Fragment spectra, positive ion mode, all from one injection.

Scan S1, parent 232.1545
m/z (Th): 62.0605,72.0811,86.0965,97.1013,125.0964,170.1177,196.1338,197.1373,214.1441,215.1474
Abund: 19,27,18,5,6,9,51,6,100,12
assignment: C2H8NO+,C4H10N+,C5H12N+,C7H13+,C8H13O+,C9H16NO2+ (C2H6O2 lost),C11H18NO2+ (2 H2O lost),-,C11H20NO3+ (H2O lost),-
What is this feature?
The ion is C11H22NO4+. (p = 0.99). Retention time: 2.5 min.

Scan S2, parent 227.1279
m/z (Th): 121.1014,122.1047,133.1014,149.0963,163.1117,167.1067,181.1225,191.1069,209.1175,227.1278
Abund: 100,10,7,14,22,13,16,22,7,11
assignment: C9H13+,-,C10H13+ (C2H6O4 lost),C10H13O+ (C2H6O3 lost),C11H15O+ (CH2O2 + H2O lost),C10H15O2+ (C2H4O2 lost),C11H17O2+ (CH2O2 lost),C12H15O2+ (2 H2O lost),C12H17O3+ (H2O lost),C12H19O4+ precursor
Annotation?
The ion is C12H19O4+. (p = 1.00). Retention time: 2.7 min.

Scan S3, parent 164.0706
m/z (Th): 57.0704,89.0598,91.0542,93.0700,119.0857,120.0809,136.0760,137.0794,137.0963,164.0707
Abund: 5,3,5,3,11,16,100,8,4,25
assignment: -,-,C7H7+ (C2H3NO2 lost),-,-,C8H10N+ (CO2 lost),C8H10NO+ (CO lost),-,-,C9H10NO2+ precursor
What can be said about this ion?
The ion is C9H10NO2+. (p = 0.95). Retention time: 2.7 min.

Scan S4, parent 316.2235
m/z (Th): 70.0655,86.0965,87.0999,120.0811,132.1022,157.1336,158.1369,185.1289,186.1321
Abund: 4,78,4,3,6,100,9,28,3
assignment: C4H8N+,C5H12N+,-,-,C6H14NO2+,C8H17N2O+,-,C9H17N2O2+,-
What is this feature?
Ion C15H30N3O4+, likely [M+H]+ of C15H29N3O4; structure open. (p = 1.00). Retention time: 2.5 min.
Structure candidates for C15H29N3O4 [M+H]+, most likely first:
  Ala-Ile-Ile, CCC(C)C(NC(=O)C(NC(=O)C(C)N)C(C)CC)C(=O)O: 8%
  Ala-Ile-Leu, CCC(C)C(NC(=O)C(C)N)C(=O)NC(CC(C)C)C(=O)O: 6%
  Ala-Leu-Ile, CCC(C)C(NC(=O)C(CC(C)C)NC(=O)C(C)N)C(=O)O: 5%
  Ala-Leu-Leu, CC(C)CC(NC(=O)C(CC(C)C)NC(=O)C(C)N)C(=O)O: 3%
  none of these: 78%

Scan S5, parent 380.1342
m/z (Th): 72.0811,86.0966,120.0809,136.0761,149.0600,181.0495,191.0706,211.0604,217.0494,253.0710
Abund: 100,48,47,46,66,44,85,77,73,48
assignment: -,-,-,-,C9H9O2+,C9H9O4+,C11H11O3+,C10H11O5+,C12H9O4+,C12H13O6+
Identity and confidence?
The ion is C18H22NO8+. (p = 0.99). Retention time: 2.4 min.

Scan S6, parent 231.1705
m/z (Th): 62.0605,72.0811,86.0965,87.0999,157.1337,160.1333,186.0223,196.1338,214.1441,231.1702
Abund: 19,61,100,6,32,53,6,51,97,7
assignment: C2H8NO+,C4H10N+,C5H12N+,-,C8H17N2O+ (C3H6O2 lost),C8H18NO2+ (C3H5NO lost),-,C11H18NO2+ (H2O + NH3 lost),C11H20NO3+ (NH3 lost),C11H23N2O3+ precursor
What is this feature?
Ion C11H23N2O3+, likely [M+H]+ of C11H22N2O3; structure open. (p = 0.97). Retention time: 2.5 min.

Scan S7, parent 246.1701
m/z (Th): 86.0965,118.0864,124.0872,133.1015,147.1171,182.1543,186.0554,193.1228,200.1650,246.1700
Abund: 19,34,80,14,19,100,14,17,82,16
assignment: C5H12N+,C5H12NO2+,-,C10H13+,C11H15+ (CH9NO4 lost),C11H20NO+ (CH2O2 + H2O lost),-,C12H17O2+ (2 H2O + NH3 lost),C11H22NO2+ (CH2O2 lost),C12H24NO4+ precursor
What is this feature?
The ion is C12H24NO4+. (p = 1.00). Retention time: 2.7 min.

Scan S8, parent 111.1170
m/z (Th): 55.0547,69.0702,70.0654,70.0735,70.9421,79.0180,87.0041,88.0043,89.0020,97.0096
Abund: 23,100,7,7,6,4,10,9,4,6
assignment: C4H7+ (C4H8 lost),C5H9+ (C3H6 lost),-,-,-,-,-,-,-,-
Annotation?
The ion is C8H15+. (p = 0.99). Retention time: 2.2 min.

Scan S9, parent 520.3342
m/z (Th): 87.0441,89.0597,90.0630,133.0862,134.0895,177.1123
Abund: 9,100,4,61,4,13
assignment: C4H7O2+,C4H9O2+ (piece *CCOCCO),-,C6H13O3+ (piece *CCOCCOCCO),-,C8H17O4+ (piece *CCOCCOCCOCCO)
What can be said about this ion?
[M+NH4]+ of undecaethylene glycol (C22H46O12); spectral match. OCCOCCOCCOCCOCCOCCOCCOCCOCCOCCOCCO. Retention time: 2.7 min.

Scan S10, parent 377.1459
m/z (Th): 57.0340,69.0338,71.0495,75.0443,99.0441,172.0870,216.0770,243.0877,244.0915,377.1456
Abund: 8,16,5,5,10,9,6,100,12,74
assignment: C3H5O+,C4H5O+,C4H7O+,C3H7O2+,C5H7O2+,C10H10N3+,C11H10N3O2+,C12H11N4O2+ (piece *n1c2nc(=O)nc(O)c-2nc2cc(C)c(C)cc21),-,C17H21N4O6+ precursor
Identity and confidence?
[M+H]+, C17H20N4O6, Cc1cc2nc3c(O)nc(=O)nc-3n(CC(O)C(O)C(O)CO)c2cc1C, Riboflavin [level 2] No standard was run, so an isomer is possible. Retention time: 2.4 min.

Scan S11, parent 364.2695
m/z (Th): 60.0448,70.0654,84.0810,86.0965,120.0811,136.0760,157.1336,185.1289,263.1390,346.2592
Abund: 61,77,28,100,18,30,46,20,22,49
assignment: C2H6NO+,C4H8N+,C5H10N+,C5H12N+,C8H10N+,C8H10NO+,-,-,-,C18H36NO5+ (H2O lost)
What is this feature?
Best ion formula, uncertain: C18H38NO6+. (p = 0.84). Retention time: 2.3 min.
Structure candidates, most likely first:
  Sorbitan monolaurate, CCCCCCCCCCCC(=O)OCC(O)C1OCC(O)C1O as [M+NH4]+: 7%
  OCCCC(O)CCCCCCCCC(O)C1NC(CO)C(O)C1O as [M+H]+: 3%
  none of these: 90%

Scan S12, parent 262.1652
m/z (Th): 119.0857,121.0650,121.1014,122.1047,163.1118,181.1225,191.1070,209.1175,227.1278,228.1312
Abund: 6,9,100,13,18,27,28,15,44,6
assignment: C9H11+,C8H9O+,C9H13+,-,C11H15O+ (CH9NO4 lost),C11H17O2+ (CH7NO3 lost),C12H15O2+ (H9NO3 lost),C12H17O3+ (2 H2O + NH3 lost),C12H19O4+ (H2O + NH3 lost),-
Best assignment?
Ion C12H24NO5+, likely [M+NH4]+ of C12H20O5; structure open. (p = 0.96). Retention time: 2.7 min.

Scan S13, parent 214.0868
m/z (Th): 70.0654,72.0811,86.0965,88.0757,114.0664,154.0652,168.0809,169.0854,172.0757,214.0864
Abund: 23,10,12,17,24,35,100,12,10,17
assignment: -,-,-,-,-,C11H8N+ (C2H4O2 lost),C12H10N+ (CH2O2 lost),-,C11H10NO+ (C2H2O lost),C13H12NO2+ precursor
Best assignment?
Ion C13H12NO2+, likely [M+H]+ of C13H11NO2; structure open. (p = 0.91). Retention time: 2.3 min.
Structure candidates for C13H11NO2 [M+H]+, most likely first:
  balazipone, CC(=O)C(=Cc1cccc(C#N)c1)C(C)=O: 47%
  5-(1H-indol-3-yl)penta-2,4-dienoic acid, O=C(O)C=CC=Cc1c[nH]c2ccccc12: 6%
  O=C(O)CC1c2ccccc2-n2cccc21 (in silico): 3%
  none of these: 44%

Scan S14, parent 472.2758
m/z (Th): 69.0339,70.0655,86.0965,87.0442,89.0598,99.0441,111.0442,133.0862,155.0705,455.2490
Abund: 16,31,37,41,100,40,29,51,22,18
assignment: C4H5O+,-,-,C4H7O2+,C4H9O2+,C5H7O2+,C6H7O2+,C6H13O3+,C8H11O3+,C20H39O11+ (NH3 lost)
Best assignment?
The ion is C20H42NO11+. (p = 0.97). Retention time: 2.5 min.

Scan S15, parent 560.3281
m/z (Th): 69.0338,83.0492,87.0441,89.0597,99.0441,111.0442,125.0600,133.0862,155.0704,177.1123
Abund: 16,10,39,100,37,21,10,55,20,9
assignment: C4H5O+,C5H7O+,C4H7O2+,C4H9O2+,C5H7O2+,C6H7O2+,C7H9O2+,C6H13O3+,C8H11O3+,C8H17O4+
What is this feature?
Ion C24H50NO13+, likely [M+NH4]+ of C24H46O13; structure open. (p = 0.98). Retention time: 2.7 min.

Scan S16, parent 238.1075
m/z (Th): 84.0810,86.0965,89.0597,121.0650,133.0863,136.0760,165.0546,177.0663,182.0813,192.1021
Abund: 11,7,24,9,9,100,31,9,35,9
assignment: C5H10N+,C5H12N+,C4H9O2+,C8H9O+,C6H13O3+,C8H10NO+,C9H9O3+ (C3H7NO lost),-,C9H12NO3+ (C3H4O lost),C11H14NO2+ (CH2O2 lost)
Identity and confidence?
Level 3: C12H15NO4 | [M+H]+ | CCC(=O)NC(Cc1ccc(O)cc1)C(=O)O or isomer. Retention time: 2.1 min.

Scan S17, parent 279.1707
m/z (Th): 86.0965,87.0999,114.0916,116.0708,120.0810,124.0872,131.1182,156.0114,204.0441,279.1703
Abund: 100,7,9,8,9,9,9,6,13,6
assignment: C5H12N+,-,C6H12NO+,C5H10NO2+,C8H10N+,-,C6H15N2O+,-,-,C15H23N2O3+ precursor
What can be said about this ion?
Ion C15H23N2O3+, likely [M+H]+ of C15H22N2O3; structure open. (p = 0.96). Retention time: 2.5 min.
Structure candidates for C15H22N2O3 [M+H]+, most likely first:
  H-Ile-Phe, CCC(C)C(N)C(=O)NC(Cc1ccccc1)C(=O)O: 16%
  H-Leu-Phe-OH, CC(C)CC(N)C(=O)NC(Cc1ccccc1)C(=O)O: 12%
  none of these: 72%

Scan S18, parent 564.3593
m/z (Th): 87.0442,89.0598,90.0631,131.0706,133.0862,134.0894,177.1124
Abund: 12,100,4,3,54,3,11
assignment: C4H7O2+,C4H9O2+ (piece *CCOCCO),-,C6H11O3+,C6H13O3+ (piece *CCOCCOCCO),-,C8H17O4+ (piece *CCOCCOCCOCCO)
What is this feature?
Neutral formula C24H50O13 ([M+NH4]+); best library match dodecaethylene glycol, SMILES OCCOCCOCCOCCOCCOCCOCCOCCOCCOCCOCCOCCO. Retention time: 2.7 min.

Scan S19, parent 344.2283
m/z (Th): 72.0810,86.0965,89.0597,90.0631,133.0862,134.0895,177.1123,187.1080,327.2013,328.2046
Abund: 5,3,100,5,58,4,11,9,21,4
assignment: -,-,C4H9O2+ (piece *CCOCCO),-,C6H13O3+ (piece *CCOCCOCCO),-,C8H17O4+ (piece *CCOCCOCCOCCO),-,C14H31O8+ (NH3 lost),-
What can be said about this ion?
Best structure, with high confidence: heptaethylene glycol, OCCOCCOCCOCCOCCOCCOCCO (C14H30O8, [M+NH4]+). (p = 0.96). Retention time: 2.2 min.
Structure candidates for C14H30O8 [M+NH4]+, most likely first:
  heptaethylene glycol, OCCOCCOCCOCCOCCOCCOCCO: 96%
  none of these: 4%

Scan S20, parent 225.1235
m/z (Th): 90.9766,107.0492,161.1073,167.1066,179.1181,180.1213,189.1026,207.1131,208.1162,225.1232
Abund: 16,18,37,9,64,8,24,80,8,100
assignment: -,C7H7O+,C10H13N2+ (CH2O2 + H2O lost),C10H15O2+ (CH2N2O lost),C10H15N2O+ (CH2O2 lost),-,C11H13N2O+ (2 H2O lost),C11H15N2O2+ (H2O lost),-,C11H17N2O3+ precursor
What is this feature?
The ion is C11H17N2O3+. (p = 1.00). Retention time: 2.1 min.

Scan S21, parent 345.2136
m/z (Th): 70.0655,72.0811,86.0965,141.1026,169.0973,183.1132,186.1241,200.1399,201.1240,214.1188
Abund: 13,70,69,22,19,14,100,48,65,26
assignment: C4H8N+,C4H10N+,C5H12N+,C7H13N2O+,C8H13N2O2+,C9H15N2O2+,C8H16N3O2+,C9H18N3O2+,C9H17N2O3+,C9H16N3O3+
What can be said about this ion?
Ion C15H29N4O5+, likely [M+H]+ of C15H28N4O5; structure open. (p = 0.99). Retention time: 2.1 min.

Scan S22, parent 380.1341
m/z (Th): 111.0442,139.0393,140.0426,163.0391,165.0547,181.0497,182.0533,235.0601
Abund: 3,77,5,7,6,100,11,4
assignment: -,C7H7O3+,-,C9H7O3+,C9H9O3+,C9H9O4+,-,-
Annotation?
Ion C18H22NO8+, likely [M+NH4]+ of C18H18O8; structure open. (p = 0.99). Retention time: 2.1 min.

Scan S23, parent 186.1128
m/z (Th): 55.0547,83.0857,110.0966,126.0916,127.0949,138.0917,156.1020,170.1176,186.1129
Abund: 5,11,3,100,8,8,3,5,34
assignment: C4H7+,C6H11+,-,C7H12NO+ (C2H4O2 lost),-,C8H12NO+ (CH4O2 lost),-,-,C9H16NO3+ precursor
Best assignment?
The ion is C9H16NO3+. (p = 0.99). Retention time: 2.6 min.

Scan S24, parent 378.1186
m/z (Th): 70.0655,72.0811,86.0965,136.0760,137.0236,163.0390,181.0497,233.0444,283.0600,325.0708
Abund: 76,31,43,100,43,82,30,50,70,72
assignment: -,-,-,-,C7H5O3+,C9H7O3+,C9H9O4+,C12H9O5+,C16H11O5+ (C2H9NO3 lost),C18H13O6+ (2 H2O + NH3 lost)
What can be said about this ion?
The ion is C18H20NO8+. (p = 0.99). Retention time: 2.2 min.

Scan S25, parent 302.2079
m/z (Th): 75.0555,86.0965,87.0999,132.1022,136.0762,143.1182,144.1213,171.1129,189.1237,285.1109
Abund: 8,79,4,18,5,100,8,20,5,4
assignment: C2H7N2O+,C5H12N+,-,C6H14NO2+,C8H10NO+,C7H15N2O+,-,C8H15N2O2+,C8H17N2O3+,-
What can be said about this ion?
Ion C14H28N3O4+, likely [M+H]+ of C14H27N3O4; structure open. (p = 0.99). Retention time: 2.6 min.
Structure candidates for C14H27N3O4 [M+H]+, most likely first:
  Gly-Ile-Ile, CCC(C)C(NC(=O)C(NC(=O)CN)C(C)CC)C(=O)O: 17%
  Gly-Leu-Ile, CCC(C)C(NC(=O)C(CC(C)C)NC(=O)CN)C(=O)O: 5%
  Gly-Ile-Leu, CCC(C)C(NC(=O)CN)C(=O)NC(CC(C)C)C(=O)O: 4%
  none of these: 74%

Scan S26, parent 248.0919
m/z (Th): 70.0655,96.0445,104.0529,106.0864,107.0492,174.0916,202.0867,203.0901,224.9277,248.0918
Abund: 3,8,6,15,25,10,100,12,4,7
assignment: -,C5H6NO+,-,-,C7H7O+,C11H12NO+ (C2H2O3 lost),C12H12NO2+ (CH2O2 lost),-,-,C13H14NO4+ precursor
Annotation?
Best ion formula, uncertain: C13H14NO4+. (p = 0.78). Retention time: 2.2 min.

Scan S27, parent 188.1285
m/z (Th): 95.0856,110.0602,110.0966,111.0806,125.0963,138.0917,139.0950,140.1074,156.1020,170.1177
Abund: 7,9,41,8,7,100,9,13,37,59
assignment: C7H11+ (C2H7NO3 lost),C6H8NO+ (C3H10O2 lost),C7H12N+ (C2H6O3 lost),C7H11O+ (C2H7NO2 lost),C8H13O+ (CH5NO2 lost),C8H12NO+ (CH6O2 lost),-,C8H14NO+ (CH4O2 lost),C8H14NO2+ (CH4O lost),C9H16NO2+ (H2O lost)
Annotation?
Ion C9H18NO3+, likely [M+H]+ of C9H17NO3; structure open. (p = 0.99). Retention time: 2.5 min.

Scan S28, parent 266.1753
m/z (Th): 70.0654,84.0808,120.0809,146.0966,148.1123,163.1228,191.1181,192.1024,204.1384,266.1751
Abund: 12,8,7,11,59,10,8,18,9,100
assignment: C4H8N+,C5H10N+,C8H10N+,C10H12N+,C10H14N+,-,-,C11H14NO2+ (C4H10O lost),C13H18NO+ (C2H6O2 lost),C15H24NO3+ precursor
What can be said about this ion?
The ion is C15H24NO3+. (p = 0.99). Retention time: 2.3 min.

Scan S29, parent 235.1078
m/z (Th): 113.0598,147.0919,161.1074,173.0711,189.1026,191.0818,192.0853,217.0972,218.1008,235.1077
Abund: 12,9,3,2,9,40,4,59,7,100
assignment: C6H9O2+,C9H11N2+ (C3H4O3 lost),C10H13N2+ (C2H2O3 lost),-,C11H13N2O+ (CH2O2 lost),C10H11N2O2+ (C2H4O lost),-,C12H13N2O2+ (H2O lost),-,C12H15N2O3+ precursor
What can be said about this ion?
The ion is C12H15N2O3+. (p = 1.00). Retention time: 2.7 min.

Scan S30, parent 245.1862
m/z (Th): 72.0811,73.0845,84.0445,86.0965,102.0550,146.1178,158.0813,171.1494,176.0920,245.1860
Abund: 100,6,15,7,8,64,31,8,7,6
assignment: C4H10N+,-,C4H6NO+,C5H12N+,C4H8NO2+,C7H16NO2+ (C5H9NO lost),C7H12NO3+ (C5H13N lost),C9H19N2O+ (C3H6O2 lost),-,C12H25N2O3+ precursor
Best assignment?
Ion C12H25N2O3+, likely [M+H]+ of C12H24N2O3; structure open. Likely class: Carboxylic acids and derivatives. (p = 0.98). Retention time: 2.6 min.

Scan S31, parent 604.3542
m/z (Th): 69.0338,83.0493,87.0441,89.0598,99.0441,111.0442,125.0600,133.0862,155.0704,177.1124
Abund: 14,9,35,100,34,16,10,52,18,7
assignment: C4H5O+,C5H7O+,C4H7O2+,C4H9O2+,C5H7O2+,C6H7O2+,C7H9O2+,C6H13O3+,C8H11O3+,C8H17O4+
Annotation?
Ion C26H54NO14+, likely [M+NH4]+ of C26H50O14; structure open. (p = 0.95). Retention time: 2.7 min.

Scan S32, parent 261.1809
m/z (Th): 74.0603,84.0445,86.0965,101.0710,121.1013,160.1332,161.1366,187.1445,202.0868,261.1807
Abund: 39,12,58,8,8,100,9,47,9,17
assignment: C3H8NO+,C4H6NO+,C5H12N+,C4H9N2O+,C9H13+,C8H18NO2+,-,C9H19N2O2+ (C3H6O2 lost),-,C12H25N2O4+ precursor
Annotation?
Ion C12H25N2O4+, likely [M+H]+ of C12H24N2O4; structure open. Likely class: Carboxylic acids and derivatives. (p = 0.96). Retention time: 2.6 min.
Structure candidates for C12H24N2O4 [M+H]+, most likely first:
  CCOC(=O)C(NC(=O)C(N)C(C)O)C(C)CC (in silico): 19%
  none of these: 81%

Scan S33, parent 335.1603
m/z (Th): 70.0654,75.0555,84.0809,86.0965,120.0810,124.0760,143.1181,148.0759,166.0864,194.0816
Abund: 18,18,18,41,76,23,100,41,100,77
assignment: C4H8N+,C2H7N2O+,C5H10N+,C5H12N+,C8H10N+,C7H10NO+,C7H15N2O+,C9H10NO+,C9H12NO2+,C10H12NO3+
Identity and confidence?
Ion C17H23N2O5+, likely [M+H]+ of C17H22N2O5; structure open. (p = 0.78). Retention time: 2.7 min.

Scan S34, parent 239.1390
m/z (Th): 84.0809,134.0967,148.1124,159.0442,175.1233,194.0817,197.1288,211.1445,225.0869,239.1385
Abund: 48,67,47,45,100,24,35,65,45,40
assignment: C5H10N+,C9H12N+,C10H14N+ (C2H5NO3 lost),-,C11H15N2+ (CH2O2 + H2O lost),C10H12NO3+ (C2H7N lost),C10H17N2O2+ (C2H2O lost),C11H19N2O2+ (CO lost),-,C12H19N2O3+ precursor
Identity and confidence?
Ion C12H19N2O3+, likely [M+H]+ of C12H18N2O3; structure open. (p = 0.76). Retention time: 2.3 min.
Structure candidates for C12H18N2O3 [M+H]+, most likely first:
  CC(=O)NC(CCCCn1cccc1)C(=O)O (in silico): 9%
  CC(=O)c1cccn1CCCCC(N)C(=O)O (in silico): 4%
  none of these: 87%

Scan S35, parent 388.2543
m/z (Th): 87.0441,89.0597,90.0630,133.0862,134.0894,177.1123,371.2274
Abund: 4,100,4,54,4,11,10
assignment: -,C4H9O2+ (piece *CCOCCO),-,C6H13O3+ (piece *CCOCCOCCO),-,C8H17O4+ (piece *CCOCCOCCOCCO),C16H35O9+ (NH3 lost)
Best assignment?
Best structure, with high confidence: Octaethylene glycol, OCCOCCOCCOCCOCCOCCOCCOCCO (C16H34O9, [M+NH4]+). (p = 0.90). Retention time: 2.4 min.
Structure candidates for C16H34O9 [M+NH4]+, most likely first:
  Octaethylene glycol, OCCOCCOCCOCCOCCOCCOCCOCCO: 90%
  none of these: 10%

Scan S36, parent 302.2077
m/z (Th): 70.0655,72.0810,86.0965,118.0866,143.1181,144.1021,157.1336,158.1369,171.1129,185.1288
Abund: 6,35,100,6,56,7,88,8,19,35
assignment: C4H8N+,C4H10N+,C5H12N+,C5H12NO2+,C7H15N2O+,C7H14NO2+,C8H17N2O+,-,C8H15N2O2+,C9H17N2O2+
Which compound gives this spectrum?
Ion C14H28N3O4+, likely [M+H]+ of C14H27N3O4; structure open. (p = 1.00). Retention time: 2.1 min.

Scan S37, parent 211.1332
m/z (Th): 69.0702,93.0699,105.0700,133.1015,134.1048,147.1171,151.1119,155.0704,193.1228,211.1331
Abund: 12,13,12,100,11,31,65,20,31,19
assignment: C5H9+ (piece *CC=CCC),C7H9+,C8H9+,C10H13+ (C2H6O3 lost),-,C11H15+ (CH2O2 + H2O lost),C10H15O+ (piece *C1CCC(=O)C1CC=CCC),C8H11O3+ (piece *CC1C(=O)CCC1CC(=O)O),C12H17O2+ (H2O lost),C12H19O3+ precursor
Which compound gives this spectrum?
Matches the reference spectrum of Jasmonic acid. Formula C12H18O3, ion [M+H]+, structure CCC=CCC1C(=O)CCC1CC(=O)O. Retention time: 2.6 min.

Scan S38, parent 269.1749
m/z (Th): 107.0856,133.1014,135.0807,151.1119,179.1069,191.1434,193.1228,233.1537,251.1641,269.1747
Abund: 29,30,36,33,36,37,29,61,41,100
assignment: C8H11+,C10H13+,C9H11O+,C10H15O+,C11H15O2+ (C4H10O2 lost),C13H19O+ (C2H6O3 lost),C12H17O2+ (C3H8O2 lost),C15H21O2+ (2 H2O lost),C15H23O3+ (H2O lost),C15H25O4+ precursor
Which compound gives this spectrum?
The ion is C15H25O4+. (p = 1.00). Retention time: 2.3 min.

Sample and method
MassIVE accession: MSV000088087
